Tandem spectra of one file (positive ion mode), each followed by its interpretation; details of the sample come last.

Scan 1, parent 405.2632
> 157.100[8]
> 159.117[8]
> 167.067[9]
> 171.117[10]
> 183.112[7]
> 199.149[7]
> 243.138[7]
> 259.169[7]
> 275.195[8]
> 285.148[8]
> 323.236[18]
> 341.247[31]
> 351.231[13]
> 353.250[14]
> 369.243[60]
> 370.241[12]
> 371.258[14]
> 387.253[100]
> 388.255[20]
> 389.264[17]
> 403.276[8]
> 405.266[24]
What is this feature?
Composition C24H37O5+; not identified further. Class: Steroids and steroid derivatives. Retention 4.3 min.
Annotated peaks: m/z 405.266 C24H37O5+ precursor | m/z 387.253 C24H35O4+ | m/z 369.243 C24H33O3+ | m/z 351.231 C24H31O2+ | m/z 341.247 C23H33O2+ | m/z 323.236 C23H31O+ | m/z 259.169 C17H23O2+ | m/z 243.138 C16H19O2+ | m/z 199.149 C15H19+ | m/z 171.117 C13H15+ | m/z 159.117 C12H15+ | m/z 157.100 C12H13+

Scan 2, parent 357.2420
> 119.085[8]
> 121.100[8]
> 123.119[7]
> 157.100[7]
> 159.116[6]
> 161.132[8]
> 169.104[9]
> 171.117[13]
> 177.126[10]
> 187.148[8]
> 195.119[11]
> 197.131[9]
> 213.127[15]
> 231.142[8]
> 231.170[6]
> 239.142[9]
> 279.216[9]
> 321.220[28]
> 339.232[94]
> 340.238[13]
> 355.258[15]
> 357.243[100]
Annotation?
Composition C23H33O3+; not identified further. Class: Steroids and steroid derivatives. Retention 4.3 min.
Annotated peaks: m/z 357.243 C23H33O3+ precursor | m/z 339.232 C23H31O2+ | m/z 321.220 C23H29O+ | m/z 239.142 C17H19O+ | m/z 213.127 C15H17O+ | m/z 197.131 C15H17+ | m/z 187.148 C14H19+ | m/z 171.117 C13H15+ | m/z 161.132 C12H17+ | m/z 159.116 C12H15+ | m/z 157.100 C12H13+ | m/z 121.100 C9H13+ | m/z 119.085 C9H11+

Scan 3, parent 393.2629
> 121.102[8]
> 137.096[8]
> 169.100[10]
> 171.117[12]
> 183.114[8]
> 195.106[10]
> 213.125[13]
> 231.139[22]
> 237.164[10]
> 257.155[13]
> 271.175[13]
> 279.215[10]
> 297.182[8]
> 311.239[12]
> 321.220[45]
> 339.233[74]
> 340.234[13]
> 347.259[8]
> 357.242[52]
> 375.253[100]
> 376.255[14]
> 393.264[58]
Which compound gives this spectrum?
Ion C23H37O5+, likely [M+H]+ of C23H36O5; structure open. Class: Steroids and steroid derivatives. Retention 4.3 min.
Ranked candidates for C23H36O5 [M+H]+: 20,22-dihydrodigoxigenin, CC12CCC(O)CC1CCC1C2CC(O)C2(C)C(C3COC(=O)C3)CCC12O (7%) | CC(CC(=O)O)C1CCC2C3C(=O)CC4CC(O)CCC4(C)C3CC(O)C12C (6%) | none of these (87%)
Annotated peaks: m/z 393.264 C23H37O5+ precursor | m/z 375.253 C23H35O4+ | m/z 357.242 C23H33O3+ | m/z 347.259 C22H35O3+ | m/z 339.233 C23H31O2+ | m/z 321.220 C23H29O+ | m/z 311.239 C22H31O+ | m/z 279.215 C14H31O5+ | m/z 231.139 C15H19O2+ | m/z 171.117 C13H15+ | m/z 137.096 C9H13O+ | m/z 121.102 C9H13+

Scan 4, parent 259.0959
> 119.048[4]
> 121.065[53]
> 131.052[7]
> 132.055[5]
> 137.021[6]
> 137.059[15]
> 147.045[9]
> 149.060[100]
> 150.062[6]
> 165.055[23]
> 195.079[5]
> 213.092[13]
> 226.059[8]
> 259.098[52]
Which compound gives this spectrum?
Composition C15H15O4+; not identified further. Class: Stilbenes. Retention 4.4 min.
Annotated peaks: m/z 259.098 C15H15O4+ precursor | m/z 213.092 C14H13O2+ | m/z 195.079 C14H11O+ | m/z 165.055 C9H9O3+ | m/z 149.060 C9H9O2+ | m/z 147.045 C9H7O2+ | m/z 137.059 C8H9O2+ | m/z 121.065 C8H9O+ | m/z 119.048 C8H7O+

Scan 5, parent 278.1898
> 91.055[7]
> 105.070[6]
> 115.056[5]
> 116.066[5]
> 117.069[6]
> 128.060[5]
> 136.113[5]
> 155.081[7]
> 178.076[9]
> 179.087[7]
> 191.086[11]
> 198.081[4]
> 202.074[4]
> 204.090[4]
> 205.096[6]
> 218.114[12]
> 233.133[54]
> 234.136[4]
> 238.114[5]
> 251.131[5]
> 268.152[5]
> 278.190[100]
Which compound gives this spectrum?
Composition C20H24N+; not identified further. Retention 4.4 min.
Annotated peaks: m/z 278.190 C20H24N+ precursor | m/z 233.133 C18H17+ | m/z 191.086 C15H11+ | m/z 179.087 C14H11+ | m/z 178.076 C14H10+• | m/z 136.113 C9H14N+ | m/z 117.069 C9H9+ | m/z 105.070 C8H9+ | m/z 91.055 C7H7+

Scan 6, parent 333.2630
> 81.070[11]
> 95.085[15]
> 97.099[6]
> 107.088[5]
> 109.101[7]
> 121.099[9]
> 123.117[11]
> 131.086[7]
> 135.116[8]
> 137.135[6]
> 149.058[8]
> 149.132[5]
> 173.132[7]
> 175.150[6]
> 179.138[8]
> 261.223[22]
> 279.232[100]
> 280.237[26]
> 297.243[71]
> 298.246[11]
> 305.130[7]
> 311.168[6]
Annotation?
Ion C18H37O5+, likely [M+H]+ of C18H36O5; structure open. Class: Fatty Acyls. Retention 4.4 min.
Annotated peaks: m/z 297.243 C18H33O3+ | m/z 279.232 C18H31O2+ | m/z 261.223 C18H29O+ | m/z 173.132 C13H17+ | m/z 149.132 C11H17+ | m/z 135.116 C10H15+ | m/z 131.086 C10H11+ | m/z 123.117 C9H15+ | m/z 109.101 C8H13+ | m/z 95.085 C7H11+ | m/z 81.070 C6H9+

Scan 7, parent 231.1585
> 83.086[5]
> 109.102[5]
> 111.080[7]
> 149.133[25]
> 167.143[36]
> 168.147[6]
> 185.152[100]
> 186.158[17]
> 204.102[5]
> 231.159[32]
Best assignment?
Ion C12H23O4+, likely [M+H]+ of C12H22O4; structure open. Retention 4.4 min.
Annotated peaks: m/z 231.159 C12H23O4+ precursor | m/z 185.152 C11H21O2+ | m/z 167.143 C11H19O+ | m/z 149.133 C11H17+ | m/z 111.080 C7H11O+ | m/z 109.102 C8H13+ | m/z 83.086 C6H11+

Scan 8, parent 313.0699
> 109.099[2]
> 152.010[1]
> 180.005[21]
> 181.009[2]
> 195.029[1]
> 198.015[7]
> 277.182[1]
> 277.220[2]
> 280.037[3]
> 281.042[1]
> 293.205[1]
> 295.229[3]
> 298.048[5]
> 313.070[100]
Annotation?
Ion C17H13O6+, likely [M+H]+ of C17H12O6; structure open. Retention 4.5 min.
Ranked candidates for C17H12O6 [M+H]+: Betavulgarin, COc1c2c(cc3occ(-c4ccccc4O)c(=O)c13)OCO2 (49%) | none of these (51%)
Annotated peaks: m/z 313.070 C17H13O6+ precursor | m/z 298.048 C16H10O6+• | m/z 198.015 C8H6O6+• | m/z 195.029 C9H7O5+

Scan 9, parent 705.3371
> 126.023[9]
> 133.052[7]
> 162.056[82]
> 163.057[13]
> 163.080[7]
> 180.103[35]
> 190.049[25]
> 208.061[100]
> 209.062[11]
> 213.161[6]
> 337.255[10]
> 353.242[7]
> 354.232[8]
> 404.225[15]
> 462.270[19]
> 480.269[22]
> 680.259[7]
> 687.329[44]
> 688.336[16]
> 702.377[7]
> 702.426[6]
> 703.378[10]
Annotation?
Ion C40H47F2N2O7+; neutral C40H46F2N2O7, RDBE 18; structure open. Retention 4.6 min.
Annotated peaks: m/z 688.336 C40H46F2N2O6+• | m/z 687.329 C40H45F2N2O6+ | m/z 213.161 C11H21N2O2+ | m/z 190.049 C10H8NO3+ | m/z 162.056 C6H9FNO3+

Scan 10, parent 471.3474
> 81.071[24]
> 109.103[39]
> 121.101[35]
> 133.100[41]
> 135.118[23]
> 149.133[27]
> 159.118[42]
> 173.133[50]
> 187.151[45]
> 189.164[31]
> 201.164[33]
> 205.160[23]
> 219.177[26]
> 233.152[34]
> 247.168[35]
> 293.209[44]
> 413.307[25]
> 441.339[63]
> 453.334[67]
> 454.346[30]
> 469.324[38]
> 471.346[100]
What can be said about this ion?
Composition C30H47O4+; not identified further. Retention 4.6 min.
Annotated peaks: m/z 471.346 C30H47O4+ precursor | m/z 454.346 C30H46O3+• | m/z 453.334 C30H45O3+ | m/z 441.339 C29H45O3+ | m/z 413.307 C27H41O3+ | m/z 293.209 C18H29O3+ | m/z 247.168 C16H23O2+ | m/z 233.152 C15H21O2+ | m/z 205.160 C14H21O+ | m/z 201.164 C15H21+ | m/z 189.164 C14H21+ | m/z 173.133 C13H17+ | m/z 149.133 C11H17+ | m/z 133.100 C10H13+ | m/z 121.101 C9H13+ | m/z 81.071 C6H9+

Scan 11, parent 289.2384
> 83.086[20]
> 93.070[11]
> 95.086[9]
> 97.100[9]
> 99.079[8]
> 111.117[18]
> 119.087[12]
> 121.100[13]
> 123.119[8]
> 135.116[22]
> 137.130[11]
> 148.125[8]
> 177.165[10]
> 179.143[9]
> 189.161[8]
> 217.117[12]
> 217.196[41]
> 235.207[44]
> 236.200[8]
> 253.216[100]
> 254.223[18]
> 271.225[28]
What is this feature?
Ion formula probably C16H33O4+. Retention 4.7 min.
Annotated peaks: m/z 271.225 C16H31O3+ | m/z 253.216 C16H29O2+ | m/z 235.207 C16H27O+ | m/z 217.196 C16H25+ | m/z 177.165 C13H21+ | m/z 135.116 C10H15+ | m/z 111.117 C8H15+ | m/z 97.100 C7H13+ | m/z 95.086 C7H11+ | m/z 93.070 C7H9+ | m/z 83.086 C6H11+

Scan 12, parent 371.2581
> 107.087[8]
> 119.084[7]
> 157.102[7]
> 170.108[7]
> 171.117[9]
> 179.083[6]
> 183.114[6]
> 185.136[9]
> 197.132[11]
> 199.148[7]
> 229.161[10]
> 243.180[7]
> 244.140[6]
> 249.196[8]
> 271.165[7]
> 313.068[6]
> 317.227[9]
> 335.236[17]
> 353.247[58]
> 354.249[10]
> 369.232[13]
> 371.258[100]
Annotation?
Composition C24H35O3+; not identified further. Possibly formed in the source. Retention 4.9 min.
Annotated peaks: m/z 371.258 C24H35O3+ precursor | m/z 353.247 C24H33O2+ | m/z 335.236 C24H31O+ | m/z 317.227 C24H29+ | m/z 199.148 C15H19+ | m/z 197.132 C15H17+ | m/z 171.117 C13H15+ | m/z 170.108 C13H14+• | m/z 157.102 C12H13+ | m/z 107.087 C8H11+

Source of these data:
Organism or sample type: Mus musculus
Instrument: maXis
Sample: treatment: poly I:C, Streptococcus; material: cecum
Title: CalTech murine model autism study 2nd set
